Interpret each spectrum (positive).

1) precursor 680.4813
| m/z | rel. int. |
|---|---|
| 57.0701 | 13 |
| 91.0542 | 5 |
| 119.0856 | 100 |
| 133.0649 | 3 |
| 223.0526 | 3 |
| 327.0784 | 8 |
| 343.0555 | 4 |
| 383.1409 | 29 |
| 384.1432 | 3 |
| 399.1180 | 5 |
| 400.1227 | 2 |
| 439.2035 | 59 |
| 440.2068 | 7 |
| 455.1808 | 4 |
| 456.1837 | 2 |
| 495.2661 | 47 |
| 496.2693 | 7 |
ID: Composition C42H67NO4P+; not identified further. This ion alone may not settle the call. Retention 1.9 min.
Fragment ions: 57.0701 C4H9+; 91.0542 C7H7+; 119.0856 C9H11+; 327.0784 C18H16O4P+; 383.1409 C22H24O4P+; 439.2035 C26H32O4P+; 495.2661 C30H40O4P+

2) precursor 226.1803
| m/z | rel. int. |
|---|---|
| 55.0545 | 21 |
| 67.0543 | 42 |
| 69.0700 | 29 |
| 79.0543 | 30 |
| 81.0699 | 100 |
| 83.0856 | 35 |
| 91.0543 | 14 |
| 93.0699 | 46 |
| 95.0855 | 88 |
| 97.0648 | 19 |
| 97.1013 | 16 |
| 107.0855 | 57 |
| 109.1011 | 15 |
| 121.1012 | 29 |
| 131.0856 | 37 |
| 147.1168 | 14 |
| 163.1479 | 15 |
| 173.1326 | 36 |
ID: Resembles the [M+H-H2O]+ spectrum of Brassylic acid (O=C(O)CCCCCCCCCCCC(=O)O, m/z 227.1642); the precursor differs by +HN -O. Ion formula C13H24NO2+. Suggests O replaced by NH (such as acid to amide). The formula is firmer than the structure. Retention 2.0 min.
Fragment ions: 79.0543 C6H7+; 81.0699 C6H9+; 83.0856 C6H11+; 91.0543 C7H7+; 93.0699 C7H9+; 95.0855 C7H11+; 97.0648 C6H9O+; 97.1013 C7H13+; 107.0855 C8H11+; 109.1011 C8H13+; 121.1012 C9H13+; 131.0856 C10H11+ (C3H13NO2 lost); 147.1168 C11H15+ (C2H9NO2 lost); 163.1479 C12H19+ (CH5NO2 lost); 173.1326 C13H17+ (2 H2O + NH3 lost)

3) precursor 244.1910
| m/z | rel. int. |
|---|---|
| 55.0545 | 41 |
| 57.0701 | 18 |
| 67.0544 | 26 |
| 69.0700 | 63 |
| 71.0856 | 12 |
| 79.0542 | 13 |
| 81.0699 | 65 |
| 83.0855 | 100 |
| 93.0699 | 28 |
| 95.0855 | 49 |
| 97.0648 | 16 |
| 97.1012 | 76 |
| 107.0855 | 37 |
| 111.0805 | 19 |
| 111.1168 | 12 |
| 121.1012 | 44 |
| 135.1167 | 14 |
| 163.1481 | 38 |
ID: Composition C13H26NO3+; not identified further. Class: Fatty Acyls. Retention 2.0 min.
Fragment ions: 55.0545 C4H7+; 57.0701 C4H9+; 67.0544 C5H7+; 69.0700 C5H9+; 71.0856 C5H11+; 79.0542 C6H7+; 81.0699 C6H9+; 83.0855 C6H11+; 93.0699 C7H9+; 95.0855 C7H11+; 97.0648 C6H9O+; 97.1012 C7H13+; 107.0855 C8H11+; 111.0805 C7H11O+; 111.1168 C8H15+; 121.1012 C9H13+; 135.1167 C10H15+; 163.1481 C12H19+ (CH7NO3 lost)

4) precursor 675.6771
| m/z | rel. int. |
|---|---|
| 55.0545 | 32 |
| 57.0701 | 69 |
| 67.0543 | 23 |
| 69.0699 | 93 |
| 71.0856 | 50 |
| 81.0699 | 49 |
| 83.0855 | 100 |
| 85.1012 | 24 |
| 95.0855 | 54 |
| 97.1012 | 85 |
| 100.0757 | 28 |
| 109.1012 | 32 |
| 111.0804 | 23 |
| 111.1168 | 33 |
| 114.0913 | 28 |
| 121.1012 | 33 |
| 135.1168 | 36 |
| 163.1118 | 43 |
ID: Composition C44H87N2O2+; not identified further. Retention 2.0 min.
Fragment ions: 55.0545 C4H7+; 57.0701 C4H9+; 67.0543 C5H7+; 69.0699 C5H9+; 71.0856 C5H11+; 81.0699 C6H9+; 83.0855 C6H11+; 85.1012 C6H13+; 95.0855 C7H11+; 97.1012 C7H13+; 100.0757 C5H10NO+; 109.1012 C8H13+; 111.0804 C7H11O+; 111.1168 C8H15+; 114.0913 C6H12NO+; 121.1012 C9H13+; 135.1168 C10H15+; 163.1118 C11H15O+

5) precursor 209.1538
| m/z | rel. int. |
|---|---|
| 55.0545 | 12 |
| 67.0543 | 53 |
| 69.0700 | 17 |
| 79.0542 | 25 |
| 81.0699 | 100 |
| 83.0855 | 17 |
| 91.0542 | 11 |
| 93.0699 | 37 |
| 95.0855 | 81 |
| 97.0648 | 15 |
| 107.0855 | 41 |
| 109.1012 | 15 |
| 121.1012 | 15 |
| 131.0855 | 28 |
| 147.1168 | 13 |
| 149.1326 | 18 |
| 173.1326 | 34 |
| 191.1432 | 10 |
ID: Composition C13H21O2+; not identified further. Retention 2.0 min.
Fragment ions: 55.0545 C4H7+; 67.0543 C5H7+; 69.0700 C5H9+; 79.0542 C6H7+; 81.0699 C6H9+; 83.0855 C6H11+; 91.0542 C7H7+; 93.0699 C7H9+; 95.0855 C7H11+; 97.0648 C6H9O+; 107.0855 C8H11+; 109.1012 C8H13+; 121.1012 C9H13+ (C4H8O2 lost); 131.0855 C10H11+ (C3H10O2 lost); 147.1168 C11H15+ (C2H6O2 lost); 149.1326 C11H17+ (C2H4O2 lost); 173.1326 C13H17+ (2 H2O lost); 191.1432 C13H19O+ (H2O lost)

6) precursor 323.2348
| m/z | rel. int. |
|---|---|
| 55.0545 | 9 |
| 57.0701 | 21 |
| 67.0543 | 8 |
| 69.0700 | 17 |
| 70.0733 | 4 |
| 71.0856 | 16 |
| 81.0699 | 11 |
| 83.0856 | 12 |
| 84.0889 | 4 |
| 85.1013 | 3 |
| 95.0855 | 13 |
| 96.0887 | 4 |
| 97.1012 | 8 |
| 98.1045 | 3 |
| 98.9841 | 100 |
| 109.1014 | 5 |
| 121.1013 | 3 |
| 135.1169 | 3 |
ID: Ion C16H36O4P+, likely [M+H]+ of C16H35O4P; structure open. Class: Organic phosphoric acids and derivatives. Retention 2.0 min.
Fragment ions: 55.0545 C4H7+; 57.0701 C4H9+; 67.0543 C5H7+; 69.0700 C5H9+; 71.0856 C5H11+; 81.0699 C6H9+; 83.0856 C6H11+; 95.0855 C7H11+; 97.1012 C7H13+; 98.9841 H4O4P+; 109.1014 C8H13+

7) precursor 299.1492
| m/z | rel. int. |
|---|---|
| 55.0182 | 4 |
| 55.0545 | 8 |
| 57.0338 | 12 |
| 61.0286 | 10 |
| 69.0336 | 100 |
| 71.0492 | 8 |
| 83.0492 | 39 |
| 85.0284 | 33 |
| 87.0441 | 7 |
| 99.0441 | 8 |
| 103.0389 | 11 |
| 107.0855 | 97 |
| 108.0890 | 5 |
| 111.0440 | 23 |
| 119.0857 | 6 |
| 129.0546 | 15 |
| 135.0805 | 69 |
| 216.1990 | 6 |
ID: Ion C15H23O6+, likely [M+H]+ of C15H22O6; structure open. Retention 2.0 min.
Fragment ions: 55.0182 C3H3O+; 55.0545 C4H7+; 57.0338 C3H5O+; 61.0286 C2H5O2+; 69.0336 C4H5O+; 71.0492 C4H7O+; 83.0492 C5H7O+; 85.0284 C4H5O2+; 87.0441 C4H7O2+; 99.0441 C5H7O2+; 103.0389 C4H7O3+; 107.0855 C8H11+; 111.0440 C6H7O2+; 119.0857 C9H11+; 129.0546 C6H9O3+; 135.0805 C9H11O+
Structure candidates for C15H22O6 [M+H]+, most likely first: 14% Cc1ccc(C2OCC(O)C(C(O)C(O)CO)O2)cc1C; 11% Cc1ccc(C2OC(CO)C(O)C(C(O)CO)O2)cc1C; 5% Cc1ccc(C2OCC(O)C(C(O)C(O)CO)O2)c(C)c1; 70% other

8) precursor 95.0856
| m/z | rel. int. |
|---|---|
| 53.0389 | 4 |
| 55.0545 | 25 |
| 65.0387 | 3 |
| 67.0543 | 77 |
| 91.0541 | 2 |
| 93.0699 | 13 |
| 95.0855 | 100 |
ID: Composition C7H11+; not identified further. Retention 2.0 min.
Fragment ions: 53.0389 C4H5+ (C3H6 lost); 55.0545 C4H7+ (C3H4 lost); 67.0543 C5H7+ (C2H4 lost); 95.0855 C7H11+ (precursor)

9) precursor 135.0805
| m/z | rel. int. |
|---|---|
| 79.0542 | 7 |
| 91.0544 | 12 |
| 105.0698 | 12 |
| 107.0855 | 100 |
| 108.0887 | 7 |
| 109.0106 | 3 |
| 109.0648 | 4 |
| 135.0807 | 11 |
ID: Composition C9H11O+; not identified further. Class: Benzene and substituted derivatives. Retention 2.0 min.
Fragment ions: 79.0542 C6H7+ (C3H4O lost); 91.0544 C7H7+ (C2H4O lost); 105.0698 C8H9+ (CH2O lost); 107.0855 C8H11+ (CO lost); 109.0648 C7H9O+ (C2H2 lost); 135.0807 C9H11O+ (precursor)

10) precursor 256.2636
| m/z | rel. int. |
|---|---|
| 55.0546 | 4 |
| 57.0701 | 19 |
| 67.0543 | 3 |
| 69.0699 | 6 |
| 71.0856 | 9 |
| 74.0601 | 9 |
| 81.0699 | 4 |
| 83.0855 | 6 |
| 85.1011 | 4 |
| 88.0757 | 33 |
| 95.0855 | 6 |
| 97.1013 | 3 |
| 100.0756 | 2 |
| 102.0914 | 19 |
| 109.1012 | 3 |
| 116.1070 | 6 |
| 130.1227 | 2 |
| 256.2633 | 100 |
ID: Putatively Palmitamide (C16H33NO, [M+H]+): CCCCCCCCCCCCCCCC(N)=O Branching and double-bond position are not determined by this spectrum. (Lipids and lipid-like molecules / Fatty Acyls). Retention 2.0 min.
Fragment ions: 55.0546 C4H7+; 57.0701 C4H9+; 69.0699 C5H9+; 71.0856 C5H11+; 74.0601 C3H8NO+; 81.0699 C6H9+; 83.0855 C6H11+; 85.1011 C6H13+; 88.0757 C4H10NO+; 95.0855 C7H11+; 97.1013 C7H13+; 100.0756 C5H10NO+; 102.0914 C5H12NO+; 109.1012 C8H13+; 116.1070 C6H14NO+; 130.1227 C7H16NO+; 256.2633 C16H34NO+ (precursor)

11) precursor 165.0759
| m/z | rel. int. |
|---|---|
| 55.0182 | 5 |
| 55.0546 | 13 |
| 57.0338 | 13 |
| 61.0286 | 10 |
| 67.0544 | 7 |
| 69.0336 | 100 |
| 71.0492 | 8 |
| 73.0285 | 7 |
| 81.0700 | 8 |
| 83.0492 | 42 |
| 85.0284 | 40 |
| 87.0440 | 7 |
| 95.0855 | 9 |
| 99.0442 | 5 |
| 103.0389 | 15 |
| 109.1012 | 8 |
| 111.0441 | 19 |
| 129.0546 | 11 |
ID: Composition C6H13O5+; not identified further. Class: Organooxygen compounds. Retention 2.0 min.
Fragment ions: 55.0182 C3H3O+; 55.0546 C4H7+; 57.0338 C3H5O+; 61.0286 C2H5O2+; 67.0544 C5H7+ (CH6O5 lost); 69.0336 C4H5O+ (C2H8O4 lost); 71.0492 C4H7O+ (C2H6O4 lost); 73.0285 C3H5O2+ (C3H8O3 lost); 83.0492 C5H7O+ (CH6O4 lost); 85.0284 C4H5O2+ (C2H8O3 lost); 87.0440 C4H7O2+ (C2H6O3 lost); 99.0442 C5H7O2+ (CH6O3 lost); 103.0389 C4H7O3+ (C2H6O2 lost); 111.0441 C6H7O2+ (3 H2O lost); 129.0546 C6H9O3+ (2 H2O lost)
Structure candidates, most likely first: 30% Mannitol, OCC(O)C(O)C(O)C(O)CO as [M+H-H2O]+; 8% 1,5-anhydro-glucitol, OCC1OCC(O)C(O)C1O as [M+H]+; 4% 2-(hydroxymethyl)pentane-1,2,3,4,5-pentol, OCC(O)C(O)C(O)(CO)CO as [M+H-H2O]+; 3% OCC(O)C(O)C(O)CC(O)O as [M+H-H2O]+ (in silico); 55% other

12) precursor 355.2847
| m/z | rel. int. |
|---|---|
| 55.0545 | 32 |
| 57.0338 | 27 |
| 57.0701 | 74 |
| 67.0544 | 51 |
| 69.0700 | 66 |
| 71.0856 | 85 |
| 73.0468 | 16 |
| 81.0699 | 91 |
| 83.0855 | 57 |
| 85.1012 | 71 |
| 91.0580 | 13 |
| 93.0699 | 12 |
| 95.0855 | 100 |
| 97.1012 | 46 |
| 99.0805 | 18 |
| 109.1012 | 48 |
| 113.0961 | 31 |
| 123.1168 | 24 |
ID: Composition C21H39O4+; not identified further. Retention 2.0 min.
Fragment ions: 55.0545 C4H7+; 57.0338 C3H5O+; 57.0701 C4H9+; 67.0544 C5H7+; 69.0700 C5H9+; 71.0856 C5H11+; 81.0699 C6H9+; 83.0855 C6H11+; 85.1012 C6H13+; 93.0699 C7H9+; 95.0855 C7H11+; 97.1012 C7H13+; 99.0805 C6H11O+; 109.1012 C8H13+; 113.0961 C7H13O+; 123.1168 C9H15+

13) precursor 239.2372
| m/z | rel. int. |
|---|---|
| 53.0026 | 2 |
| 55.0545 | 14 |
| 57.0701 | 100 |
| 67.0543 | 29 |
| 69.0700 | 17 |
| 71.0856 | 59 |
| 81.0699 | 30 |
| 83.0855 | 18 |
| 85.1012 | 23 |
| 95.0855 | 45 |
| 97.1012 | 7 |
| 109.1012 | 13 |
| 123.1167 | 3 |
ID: Composition C16H31O+; not identified further. Class: Fatty Acyls. Retention 2.0 min.
Fragment ions: 55.0545 C4H7+; 57.0701 C4H9+; 67.0543 C5H7+; 69.0700 C5H9+; 71.0856 C5H11+; 81.0699 C6H9+; 83.0855 C6H11+; 85.1012 C6H13+; 95.0855 C7H11+; 97.1012 C7H13+; 109.1012 C8H13+

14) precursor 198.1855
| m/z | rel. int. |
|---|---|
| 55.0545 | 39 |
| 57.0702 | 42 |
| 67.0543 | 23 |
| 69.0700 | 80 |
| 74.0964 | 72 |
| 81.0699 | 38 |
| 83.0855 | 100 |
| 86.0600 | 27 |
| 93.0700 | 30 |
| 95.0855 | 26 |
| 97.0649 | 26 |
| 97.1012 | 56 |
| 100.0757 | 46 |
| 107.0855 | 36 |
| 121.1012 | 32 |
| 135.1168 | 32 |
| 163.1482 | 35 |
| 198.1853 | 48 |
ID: Composition C12H24NO+; not identified further. Class: Fatty Acyls. Retention 2.0 min.
Fragment ions: 55.0545 C4H7+; 57.0702 C4H9+; 67.0543 C5H7+; 69.0700 C5H9+; 74.0964 C4H12N+; 81.0699 C6H9+; 83.0855 C6H11+; 86.0600 C4H8NO+; 93.0700 C7H9+; 95.0855 C7H11+; 97.0649 C6H9O+; 97.1012 C7H13+; 100.0757 C5H10NO+ (C7H14 lost); 107.0855 C8H11+ (C4H13NO lost); 121.1012 C9H13+ (C3H11NO lost); 135.1168 C10H15+ (C2H9NO lost); 163.1482 C12H19+ (H2O + NH3 lost); 198.1853 C12H24NO+ (precursor)
Structure candidates for C12H25NO2 [M+H-H2O]+, most likely first: 7% 3-hydroxydodecanamide, CCCCCCCCCC(O)CC(N)=O; 3% CCCCCCC(O)CCCCC(N)=O (in silico); 90% other

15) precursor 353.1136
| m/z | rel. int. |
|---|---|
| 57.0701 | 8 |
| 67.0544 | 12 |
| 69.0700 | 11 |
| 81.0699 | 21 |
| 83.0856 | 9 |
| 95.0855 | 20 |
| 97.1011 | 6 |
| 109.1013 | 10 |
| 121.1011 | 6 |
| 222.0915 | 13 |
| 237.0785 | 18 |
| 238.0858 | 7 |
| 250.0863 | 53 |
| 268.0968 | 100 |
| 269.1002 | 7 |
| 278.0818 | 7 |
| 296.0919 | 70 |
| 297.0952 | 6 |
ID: [M+H]+ of C19H16N2O5: Roxadustat, Cc1nc(C(=O)NCC(=O)O)c(O)c2ccc(Oc3ccccc3)cc12. Class: Carboxylic acids and derivatives. Retention 2.0 min.
Fragment ions: 57.0701 C4H9+; 67.0544 C5H7+; 69.0700 C5H9+; 81.0699 C6H9+; 95.0855 C7H11+; 222.0915 C15H12NO+; 237.0785 C15H11NO2+•; 238.0858 C15H12NO2+; 250.0863 C16H12NO2+; 268.0968 C16H14NO3+ (C3H3NO2 lost); 278.0818 C17H12NO3+ (C2H5NO2 lost); 296.0919 C17H14NO4+ (C2H3NO lost)
Structure candidates for C19H16N2O5 [M+H]+, most likely first: 96% Roxadustat, Cc1nc(C(=O)NCC(=O)O)c(O)c2ccc(Oc3ccccc3)cc12; 4% other

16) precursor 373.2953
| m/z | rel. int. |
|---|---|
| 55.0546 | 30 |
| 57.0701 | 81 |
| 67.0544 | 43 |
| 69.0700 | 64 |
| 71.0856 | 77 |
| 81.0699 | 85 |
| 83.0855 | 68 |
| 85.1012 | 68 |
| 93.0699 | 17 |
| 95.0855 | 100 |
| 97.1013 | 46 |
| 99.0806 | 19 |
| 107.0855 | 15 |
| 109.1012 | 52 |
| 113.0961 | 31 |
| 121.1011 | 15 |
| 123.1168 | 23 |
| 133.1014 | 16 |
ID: Ion C21H41O5+, likely [M+H]+ of C21H40O5; structure open. Retention 2.0 min.
Fragment ions: 55.0546 C4H7+; 57.0701 C4H9+; 67.0544 C5H7+; 69.0700 C5H9+; 71.0856 C5H11+; 81.0699 C6H9+; 83.0855 C6H11+; 85.1012 C6H13+; 93.0699 C7H9+; 95.0855 C7H11+; 97.1013 C7H13+; 99.0806 C6H11O+; 107.0855 C8H11+; 109.1012 C8H13+; 113.0961 C7H13O+; 121.1011 C9H13+; 123.1168 C9H15+; 133.1014 C10H13+

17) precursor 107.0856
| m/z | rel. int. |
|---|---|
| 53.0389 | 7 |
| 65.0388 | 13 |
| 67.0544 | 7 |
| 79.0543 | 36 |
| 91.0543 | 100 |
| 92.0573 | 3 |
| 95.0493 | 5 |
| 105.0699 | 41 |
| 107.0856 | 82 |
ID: Composition C8H11+; not identified further. Retention 2.0 min.
Fragment ions: 53.0389 C4H5+ (C4H6 lost); 65.0388 C5H5+ (C3H6 lost); 67.0544 C5H7+ (C3H4 lost); 79.0543 C6H7+ (C2H4 lost); 91.0543 C7H7+ (CH4 lost); 107.0856 C8H11+ (precursor)

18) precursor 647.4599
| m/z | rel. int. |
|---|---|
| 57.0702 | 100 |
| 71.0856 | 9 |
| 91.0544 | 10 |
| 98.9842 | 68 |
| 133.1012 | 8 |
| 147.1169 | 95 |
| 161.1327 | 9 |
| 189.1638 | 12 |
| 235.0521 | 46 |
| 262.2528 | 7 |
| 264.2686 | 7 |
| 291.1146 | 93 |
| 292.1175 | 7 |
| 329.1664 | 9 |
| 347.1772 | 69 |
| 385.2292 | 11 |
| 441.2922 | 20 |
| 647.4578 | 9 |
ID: Ion C42H64O3P+, likely [M+H]+ of C42H63O3P; structure open. Retention 2.1 min.
Fragment ions: 57.0702 C4H9+; 71.0856 C5H11+; 91.0544 C7H7+; 133.1012 C10H13+; 147.1169 C11H15+; 161.1327 C12H17+; 189.1638 C14H21+; 235.0521 C12H12O3P+; 291.1146 C16H20O3P+; 347.1772 C20H28O3P+; 647.4578 C42H64O3P+ (precursor)
Structure candidates for C42H63O3P [M+H]+, most likely first: 30% Irgafos 168, CC(C)(C)c1ccc(OP(Oc2ccc(C(C)(C)C)cc2C(C)(C)C)Oc2ccc(C(C)(C)C)cc2C(C)(C)C)c(C(C)(C)C)c1; 7% tris(3,5-ditert-butylphenyl) phosphite, CC(C)(C)c1cc(OP(Oc2cc(C(C)(C)C)cc(C(C)(C)C)c2)Oc2cc(C(C)(C)C)cc(C(C)(C)C)c2)cc(C(C)(C)C)c1; 63% other

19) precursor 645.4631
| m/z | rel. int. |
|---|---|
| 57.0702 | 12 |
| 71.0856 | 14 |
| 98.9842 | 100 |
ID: Composition C32H71O8P2+; not identified further. Class: Organic phosphoric acids and derivatives. Retention 2.1 min.
Fragment ions: 57.0702 C4H9+; 71.0856 C5H11+; 98.9842 H4O4P+
Structure candidates for C16H35O4P [2M+H]+, most likely first: 30% Bis(2-ethylhexyl) phosphate, CCCCC(CC)COP(=O)(O)OCC(CC)CCCC; 6% bis(6-methylheptyl) hydrogen phosphate, CC(C)CCCCCOP(=O)(O)OCCCCCC(C)C; 5% dioctyl hydrogen phosphate, CCCCCCCCOP(=O)(O)OCCCCCCCC; 59% other

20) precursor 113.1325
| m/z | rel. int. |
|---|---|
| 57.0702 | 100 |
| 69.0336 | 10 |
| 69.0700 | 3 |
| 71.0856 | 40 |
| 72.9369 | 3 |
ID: Composition C8H17+; not identified further. Retention 2.1 min.
Fragment ions: 57.0702 C4H9+ (C4H8 lost); 71.0856 C5H11+ (C3H6 lost)

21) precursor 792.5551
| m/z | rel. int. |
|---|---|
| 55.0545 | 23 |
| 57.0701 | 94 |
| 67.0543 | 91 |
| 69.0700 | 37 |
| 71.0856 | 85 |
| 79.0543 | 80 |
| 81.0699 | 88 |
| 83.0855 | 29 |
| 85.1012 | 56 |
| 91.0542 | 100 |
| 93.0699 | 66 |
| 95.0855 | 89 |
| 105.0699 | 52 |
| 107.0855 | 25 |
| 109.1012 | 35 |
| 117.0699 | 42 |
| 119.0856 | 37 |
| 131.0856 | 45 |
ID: Composition C45H79NO8P+; not identified further. Class: Glycerophospholipids. Retention 2.1 min.
Fragment ions: 55.0545 C4H7+; 57.0701 C4H9+; 67.0543 C5H7+; 69.0700 C5H9+; 71.0856 C5H11+; 79.0543 C6H7+; 81.0699 C6H9+; 83.0855 C6H11+; 85.1012 C6H13+; 91.0542 C7H7+; 93.0699 C7H9+; 95.0855 C7H11+; 105.0699 C8H9+; 107.0855 C8H11+; 109.1012 C8H13+; 117.0699 C9H9+; 119.0856 C9H11+; 131.0856 C10H11+

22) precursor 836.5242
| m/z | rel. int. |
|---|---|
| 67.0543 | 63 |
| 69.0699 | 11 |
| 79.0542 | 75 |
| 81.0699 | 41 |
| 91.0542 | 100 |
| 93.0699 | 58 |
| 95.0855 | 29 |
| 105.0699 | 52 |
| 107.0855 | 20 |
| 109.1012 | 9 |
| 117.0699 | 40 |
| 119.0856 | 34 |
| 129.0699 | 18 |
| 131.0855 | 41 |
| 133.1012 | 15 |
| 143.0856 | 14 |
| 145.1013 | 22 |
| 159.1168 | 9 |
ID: Composition C49H75NO8P+; not identified further. Class: Glycerophospholipids. Retention 2.1 min.
Fragment ions: 67.0543 C5H7+; 69.0699 C5H9+; 79.0542 C6H7+; 81.0699 C6H9+; 91.0542 C7H7+; 93.0699 C7H9+; 95.0855 C7H11+; 105.0699 C8H9+; 107.0855 C8H11+; 109.1012 C8H13+; 117.0699 C9H9+; 119.0856 C9H11+; 129.0699 C10H9+; 131.0855 C10H11+; 133.1012 C10H13+; 143.0856 C11H11+; 145.1013 C11H13+; 159.1168 C12H15+

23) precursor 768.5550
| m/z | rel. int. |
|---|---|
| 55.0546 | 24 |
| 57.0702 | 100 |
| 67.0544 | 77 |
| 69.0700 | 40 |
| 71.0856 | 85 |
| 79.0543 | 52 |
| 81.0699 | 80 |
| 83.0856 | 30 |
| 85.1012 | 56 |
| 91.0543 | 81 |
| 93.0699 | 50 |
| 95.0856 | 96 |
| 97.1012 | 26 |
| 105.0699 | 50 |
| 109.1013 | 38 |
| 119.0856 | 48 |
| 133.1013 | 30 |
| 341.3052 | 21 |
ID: Composition C43H79NO8P+; not identified further. Class: Glycerophospholipids. Retention 2.1 min.
Fragment ions: 55.0546 C4H7+; 57.0702 C4H9+; 67.0544 C5H7+; 69.0700 C5H9+; 71.0856 C5H11+; 79.0543 C6H7+; 81.0699 C6H9+; 83.0856 C6H11+; 85.1012 C6H13+; 91.0543 C7H7+; 93.0699 C7H9+; 95.0856 C7H11+; 97.1012 C7H13+; 105.0699 C8H9+; 109.1013 C8H13+; 119.0856 C9H11+; 133.1013 C10H13+; 341.3052 C21H41O3+

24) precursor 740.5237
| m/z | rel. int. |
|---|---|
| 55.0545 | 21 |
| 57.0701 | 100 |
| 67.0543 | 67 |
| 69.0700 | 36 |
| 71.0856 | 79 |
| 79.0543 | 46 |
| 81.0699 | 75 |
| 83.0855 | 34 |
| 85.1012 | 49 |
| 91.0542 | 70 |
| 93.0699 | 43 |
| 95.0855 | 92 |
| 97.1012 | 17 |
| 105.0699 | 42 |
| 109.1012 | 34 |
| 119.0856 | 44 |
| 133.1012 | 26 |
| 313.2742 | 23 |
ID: Composition C41H75NO8P+; not identified further. Class: Glycerophospholipids. Retention 2.2 min.
Fragment ions: 55.0545 C4H7+; 57.0701 C4H9+; 67.0543 C5H7+; 69.0700 C5H9+; 71.0856 C5H11+; 79.0543 C6H7+; 81.0699 C6H9+; 83.0855 C6H11+; 85.1012 C6H13+; 91.0542 C7H7+; 93.0699 C7H9+; 95.0855 C7H11+; 97.1012 C7H13+; 105.0699 C8H9+; 109.1012 C8H13+; 119.0856 C9H11+; 133.1012 C10H13+; 313.2742 C19H37O3+

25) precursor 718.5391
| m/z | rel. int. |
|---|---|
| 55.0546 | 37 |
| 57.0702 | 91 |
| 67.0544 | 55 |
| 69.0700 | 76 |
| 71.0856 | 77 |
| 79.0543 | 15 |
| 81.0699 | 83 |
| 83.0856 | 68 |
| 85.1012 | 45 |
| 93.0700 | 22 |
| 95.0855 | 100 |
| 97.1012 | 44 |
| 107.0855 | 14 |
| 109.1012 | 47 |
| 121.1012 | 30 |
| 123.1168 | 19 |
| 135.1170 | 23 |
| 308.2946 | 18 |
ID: Lipid PE 34:1 (C39H76NO8P, [M+H]+); chains and positions are not fixed. Retention 2.2 min.
Fragment ions: 55.0546 C4H7+; 57.0702 C4H9+; 67.0544 C5H7+; 69.0700 C5H9+; 71.0856 C5H11+; 79.0543 C6H7+; 81.0699 C6H9+; 83.0856 C6H11+; 85.1012 C6H13+; 93.0700 C7H9+; 95.0855 C7H11+; 97.1012 C7H13+; 107.0855 C8H11+; 109.1012 C8H13+; 121.1012 C9H13+; 123.1168 C9H15+; 135.1170 C10H15+; 308.2946 C20H38NO+

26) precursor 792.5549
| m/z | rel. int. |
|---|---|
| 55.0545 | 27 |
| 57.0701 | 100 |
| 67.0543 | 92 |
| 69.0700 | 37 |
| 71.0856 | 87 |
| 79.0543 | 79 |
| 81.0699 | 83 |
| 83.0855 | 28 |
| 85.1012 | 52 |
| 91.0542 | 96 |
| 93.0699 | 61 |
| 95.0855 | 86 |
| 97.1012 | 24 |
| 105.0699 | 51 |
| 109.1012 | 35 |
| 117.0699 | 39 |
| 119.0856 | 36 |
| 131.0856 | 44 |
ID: Composition C45H79NO8P+; not identified further. Retention 2.5 min.
Fragment ions: 55.0545 C4H7+; 57.0701 C4H9+; 67.0543 C5H7+; 69.0700 C5H9+; 71.0856 C5H11+; 79.0543 C6H7+; 81.0699 C6H9+; 83.0855 C6H11+; 85.1012 C6H13+; 91.0542 C7H7+; 93.0699 C7H9+; 95.0855 C7H11+; 97.1012 C7H13+; 105.0699 C8H9+; 109.1012 C8H13+; 117.0699 C9H9+; 119.0856 C9H11+; 131.0856 C10H11+

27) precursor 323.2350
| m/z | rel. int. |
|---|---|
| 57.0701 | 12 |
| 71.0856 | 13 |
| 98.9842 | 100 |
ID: Ion C16H36O4P+, likely [M+H]+ of C16H35O4P; structure open. Class: Organic phosphoric acids and derivatives. Retention 2.5 min.
Fragment ions: 57.0701 C4H9+; 71.0856 C5H11+; 98.9842 H4O4P+
Structure candidates for C16H35O4P [M+H]+, most likely first: 30% Bis(2-ethylhexyl) phosphate, CCCCC(CC)COP(=O)(O)OCC(CC)CCCC; 4% dioctyl hydrogen phosphate, CCCCCCCCOP(=O)(O)OCCCCCCCC; 3% bis(6-methylheptyl) hydrogen phosphate, CC(C)CCCCCOP(=O)(O)OCCCCCC(C)C; 63% other

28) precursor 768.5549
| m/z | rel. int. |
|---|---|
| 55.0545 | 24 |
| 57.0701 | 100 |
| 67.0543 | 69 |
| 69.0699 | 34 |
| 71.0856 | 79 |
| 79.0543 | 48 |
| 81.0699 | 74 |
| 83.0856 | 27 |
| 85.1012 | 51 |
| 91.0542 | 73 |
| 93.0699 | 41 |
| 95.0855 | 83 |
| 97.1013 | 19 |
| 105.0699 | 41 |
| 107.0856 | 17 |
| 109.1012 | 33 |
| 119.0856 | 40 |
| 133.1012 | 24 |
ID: Lipid PE 38:4 (C43H78NO8P, [M+H]+); chains and positions are not fixed. Retention 2.6 min.
Fragment ions: 55.0545 C4H7+; 57.0701 C4H9+; 67.0543 C5H7+; 69.0699 C5H9+; 71.0856 C5H11+; 79.0543 C6H7+; 81.0699 C6H9+; 83.0856 C6H11+; 85.1012 C6H13+; 91.0542 C7H7+; 93.0699 C7H9+; 95.0855 C7H11+; 97.1013 C7H13+; 105.0699 C8H9+; 107.0856 C8H11+; 109.1012 C8H13+; 119.0856 C9H11+; 133.1012 C10H13+

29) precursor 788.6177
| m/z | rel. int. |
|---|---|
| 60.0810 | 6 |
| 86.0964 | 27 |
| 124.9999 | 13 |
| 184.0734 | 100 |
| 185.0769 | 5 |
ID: Level 3: PC 36:1 | C44H86NO8P | [M+H]+. Retention 2.6 min.
Fragment ions: 60.0810 C3H10N+; 86.0964 C5H12N+; 124.9999 C2H6O4P+; 184.0734 C5H15NO4P+

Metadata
Sample origin: Mus musculus
Preparation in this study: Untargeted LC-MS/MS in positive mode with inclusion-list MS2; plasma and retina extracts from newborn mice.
Method: positive mode LC-MS/MS
Material: retina
Title: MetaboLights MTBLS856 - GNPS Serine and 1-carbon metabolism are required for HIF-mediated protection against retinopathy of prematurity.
Tags: GNPS Metabolomics MetaboLights
MassIVE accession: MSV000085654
